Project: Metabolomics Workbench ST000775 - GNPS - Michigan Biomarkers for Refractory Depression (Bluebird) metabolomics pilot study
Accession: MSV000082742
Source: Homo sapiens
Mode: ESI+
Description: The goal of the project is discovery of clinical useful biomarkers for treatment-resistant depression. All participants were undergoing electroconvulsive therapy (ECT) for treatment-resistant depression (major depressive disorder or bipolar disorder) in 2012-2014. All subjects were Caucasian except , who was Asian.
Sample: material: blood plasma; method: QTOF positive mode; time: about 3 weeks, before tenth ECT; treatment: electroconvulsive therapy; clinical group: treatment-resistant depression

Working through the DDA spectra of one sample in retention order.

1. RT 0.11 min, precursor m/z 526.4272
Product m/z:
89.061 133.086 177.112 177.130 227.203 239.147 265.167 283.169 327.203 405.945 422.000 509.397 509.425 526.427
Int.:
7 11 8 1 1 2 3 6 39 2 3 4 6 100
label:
- - - - - - - [C19H23O2+] - - - [C34H53O3+] [C34H55NO2+•] [C34H56NO3+ (precursor)]
Result: Formula only (level 4): ion C34H56NO3+; adduct uncertain.

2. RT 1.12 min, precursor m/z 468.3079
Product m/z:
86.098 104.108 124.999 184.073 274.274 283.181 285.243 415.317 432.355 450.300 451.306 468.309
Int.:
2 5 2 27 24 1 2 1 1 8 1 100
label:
- [C5H14NO+] - [C5H15NO4P+] [C16H36NO2+] - [C17H33O3+] - - [C22H45NO6P+] - [C22H47NO7P+ (precursor)]
Result: lysophosphatidylcholine; LPC 14:0; C22H46NO7P; [M+H]+.

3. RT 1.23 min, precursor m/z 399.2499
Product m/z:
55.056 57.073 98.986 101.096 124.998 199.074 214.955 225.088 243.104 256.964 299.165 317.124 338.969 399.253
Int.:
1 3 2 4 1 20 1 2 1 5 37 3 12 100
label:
- - - [C6H13O+ (piece *CCOCCCC)] - [C6H16O5P+] - - - - [C12H28O6P+ (piece *OP(=O)(OCCOCCCC)OCCOCCCC)] - - [C18H40O7P+ (precursor)]
Result: C18H39O7P, seen as [M+H]+; assigned to Tri(butoxyethyl)phosphate, CCCCOCCOP(=O)(OCCOCCCC)OCCOCCCC. Likely class: Organic phosphoric acids and derivatives.
Ranked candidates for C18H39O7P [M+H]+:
  Tri(butoxyethyl)phosphate, CCCCOCCOP(=O)(OCCOCCCC)OCCOCCCC, p=0.95
  not listed, p=0.05

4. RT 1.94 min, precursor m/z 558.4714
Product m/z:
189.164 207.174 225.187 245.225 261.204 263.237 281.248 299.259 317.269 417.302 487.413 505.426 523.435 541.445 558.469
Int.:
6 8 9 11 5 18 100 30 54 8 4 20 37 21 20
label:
[C14H21+] [C14H23O+] [C14H25O2+] - - [C18H31O+] [C18H33O2+] [C18H35O3+] [C18H37O4+] - [C32H55O3+] [C32H57O4+] [C32H59O5+] [C32H61O6+] [C32H64NO6+ (precursor)]
Result: Ion formula probably C32H64NO6+.

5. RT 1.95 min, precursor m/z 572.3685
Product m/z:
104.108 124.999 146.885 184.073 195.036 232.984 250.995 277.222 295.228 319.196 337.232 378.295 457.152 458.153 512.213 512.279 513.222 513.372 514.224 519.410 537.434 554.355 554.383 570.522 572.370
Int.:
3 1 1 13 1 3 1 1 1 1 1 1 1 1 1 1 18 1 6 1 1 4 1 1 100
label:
[C5H14NO+] - - [C5H15NO4P+] - [C7H6O7P+] - - [C18H31O3+] - - - - - - - - - - - - - - - [C30H55NO7P+ (precursor)]
Result: [M+H]+ of LPC 22:4, C30H54NO7P (rule-based lipid annotation).

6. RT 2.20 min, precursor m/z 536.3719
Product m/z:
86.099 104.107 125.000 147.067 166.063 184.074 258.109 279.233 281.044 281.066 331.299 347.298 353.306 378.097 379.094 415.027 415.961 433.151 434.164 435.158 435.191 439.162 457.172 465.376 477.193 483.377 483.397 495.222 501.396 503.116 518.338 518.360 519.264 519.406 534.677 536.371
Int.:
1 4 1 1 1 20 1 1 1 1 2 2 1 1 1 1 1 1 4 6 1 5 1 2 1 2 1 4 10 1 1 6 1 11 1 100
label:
- [C5H14NO+] - - [C5H13NO3P+] [C5H15NO4P+] [C8H21NO6P+] [C18H31O2+] - - - - [C22H41O3+] - - - - - - - - - - - - - - - - - - [C27H53NO6P+] - - - [C27H55NO7P+ (precursor)]
Result: Lipid: LPC 19:1 (C27H54NO7P, [M+H]+). The chain is known only by its carbons and double bonds.

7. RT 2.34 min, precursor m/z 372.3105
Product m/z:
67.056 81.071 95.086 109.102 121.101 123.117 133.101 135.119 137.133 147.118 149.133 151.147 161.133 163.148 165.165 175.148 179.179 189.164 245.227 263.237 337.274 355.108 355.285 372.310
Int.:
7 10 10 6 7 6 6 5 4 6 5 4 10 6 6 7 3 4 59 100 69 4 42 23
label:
[C5H7+] - [C7H11+] [C8H13+] [C9H13+] [C9H15+] [C10H13+] - [C10H17+] [C11H15+] [C11H17+] - [C12H17+] [C12H19+] [C12H21+] [C13H19+] - - [C18H29+] [C18H31O+] [C21H37O3+] - [C21H39O4+] [C21H42NO4+ (precursor)]
Result: [M+NH4]+ of MG 18:2, C21H38O4.

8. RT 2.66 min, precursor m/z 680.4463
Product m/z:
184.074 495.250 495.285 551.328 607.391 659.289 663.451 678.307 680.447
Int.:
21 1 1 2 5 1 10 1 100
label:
[C5H15NO4P+] - - - - - - - [C34H67NO10P+ (precursor)]
Result: The ion is C34H67NO10P+. Likely class: Glycerophospholipids.

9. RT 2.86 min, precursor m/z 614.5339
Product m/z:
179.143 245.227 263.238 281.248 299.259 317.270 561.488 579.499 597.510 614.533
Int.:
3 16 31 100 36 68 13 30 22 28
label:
- [C18H29+] [C18H31O+] [C18H33O2+] [C18H35O3+] [C18H37O4+] [C36H65O4+] [C36H67O5+] [C36H69O6+] [C36H72NO6+ (precursor)]
Result: Likely formula C36H68O6 ([M+NH4]+, ion C36H72NO6+).

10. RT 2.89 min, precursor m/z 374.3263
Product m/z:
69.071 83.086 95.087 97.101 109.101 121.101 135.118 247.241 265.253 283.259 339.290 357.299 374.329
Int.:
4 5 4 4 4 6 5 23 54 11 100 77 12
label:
- [C6H11+] - - [C8H13+] [C9H13+] [C10H15+] - [C18H33O+] - [C21H39O3+] [C21H41O4+] [C21H44NO4+ (precursor)]
Result: [M+NH4]+ of MG 18:1, C21H40O4.

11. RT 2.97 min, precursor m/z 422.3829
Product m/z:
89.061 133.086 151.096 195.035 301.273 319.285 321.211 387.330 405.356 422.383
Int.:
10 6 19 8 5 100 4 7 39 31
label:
- - [C6H15O4+] - - [C18H39O4+] - - [C23H49O5+] [C23H52NO5+ (precursor)]
Result: Likely formula C23H48O5 ([M+NH4]+, ion C23H52NO5+). Likely class: Organooxygen compounds.

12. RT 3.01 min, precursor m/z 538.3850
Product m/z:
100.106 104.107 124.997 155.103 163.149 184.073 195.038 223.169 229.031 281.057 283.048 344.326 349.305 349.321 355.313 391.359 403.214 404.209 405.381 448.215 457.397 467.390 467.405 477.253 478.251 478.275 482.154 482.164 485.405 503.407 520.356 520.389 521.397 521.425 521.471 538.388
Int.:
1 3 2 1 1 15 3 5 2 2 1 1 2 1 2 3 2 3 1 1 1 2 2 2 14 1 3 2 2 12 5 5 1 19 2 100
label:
- [C5H14NO+] - - [C12H19+] [C5H15NO4P+] - [C14H23O2+] - - - - - - - [C26H47O2+] - - - - - [C25H56O5P+] - - - - - - - - - - - - - [C27H57NO7P+ (precursor)]
Result: Level 3: LPC 19:0 | C27H56NO7P | [M+H]+.

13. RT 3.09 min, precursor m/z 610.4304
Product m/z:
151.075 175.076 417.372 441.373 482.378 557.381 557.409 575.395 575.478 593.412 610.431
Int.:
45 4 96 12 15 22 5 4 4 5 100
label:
[C9H11O2+] - [C28H49O2+] [C30H49O2+] [C32H50O3+•] - [C31H57O8+] [C34H55O7+] - - [C34H60NO8+ (precursor)]
Result: Likely formula C34H56O8 ([M+NH4]+, ion C34H60NO8+). Likely class: Prenol lipids.
Ranked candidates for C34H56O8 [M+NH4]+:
  Cc1c(OC2OC(C(=O)O)C(O)C(O)C2O)cc2c(c1C)OC(C)(CCCC(C)CCCC(C)CCCC(C)C)CC2 (in silico), p=0.19
  not listed, p=0.81

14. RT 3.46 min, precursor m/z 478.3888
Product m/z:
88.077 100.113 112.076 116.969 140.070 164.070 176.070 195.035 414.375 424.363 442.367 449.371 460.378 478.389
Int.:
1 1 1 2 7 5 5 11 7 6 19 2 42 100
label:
- - - - [C7H10NO2+] - [C10H10NO2+] - [C28H48NO+] - [C29H48NO2+] - [C29H50NO3+] [C29H52NO4+ (precursor)]
Result: The ion is C29H52NO4+.

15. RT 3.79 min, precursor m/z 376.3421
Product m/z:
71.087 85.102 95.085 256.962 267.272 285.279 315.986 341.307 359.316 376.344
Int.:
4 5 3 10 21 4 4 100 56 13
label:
- [C6H13+] - - - [C18H37O2+] - [C21H41O3+] [C21H43O4+] [C21H46NO4+ (precursor)]
Result: Likely formula C21H42O4 ([M+NH4]+, ion C21H46NO4+). Likely class: Glycerolipids.

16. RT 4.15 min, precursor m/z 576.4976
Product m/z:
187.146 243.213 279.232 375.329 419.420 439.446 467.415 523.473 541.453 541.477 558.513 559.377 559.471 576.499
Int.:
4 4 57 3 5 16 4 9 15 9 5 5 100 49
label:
- - [C18H31O2+] - - - - [C33H63O4+] - - - - [C36H63O4+] [C36H66NO4+ (precursor)]
Result: The ion is C36H66NO4+.

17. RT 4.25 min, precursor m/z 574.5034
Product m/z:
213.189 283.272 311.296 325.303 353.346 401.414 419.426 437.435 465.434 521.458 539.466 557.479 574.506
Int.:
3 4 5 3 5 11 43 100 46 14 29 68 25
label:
- - [C20H39O2+] - - - - [C29H57O2+] [C30H57O3+] [C33H61O4+] [C33H63O5+] [C33H65O6+] [C33H68NO6+ (precursor)]
Result: Likely formula C33H64O6 ([M+NH4]+, ion C33H68NO6+). Likely class: Fatty Acyls.

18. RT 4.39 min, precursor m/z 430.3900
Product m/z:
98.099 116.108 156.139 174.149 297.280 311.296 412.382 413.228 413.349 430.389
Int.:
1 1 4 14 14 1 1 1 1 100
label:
- [C6H14NO+] [C9H18NO+] [C9H20NO2+] [C19H37O2+] [C20H39O2+] [C25H50NO3+] - - [C25H52NO4+ (precursor)]
Result: Likely formula C25H51NO4 ([M+H]+, ion C25H52NO4+). Likely class: Fatty Acyls.
Ranked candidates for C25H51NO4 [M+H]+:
  CCCCCCCCCCCCCCCC(=O)OC(C)CN(CC(C)O)CC(C)O (in silico), p=0.17
  not listed, p=0.83
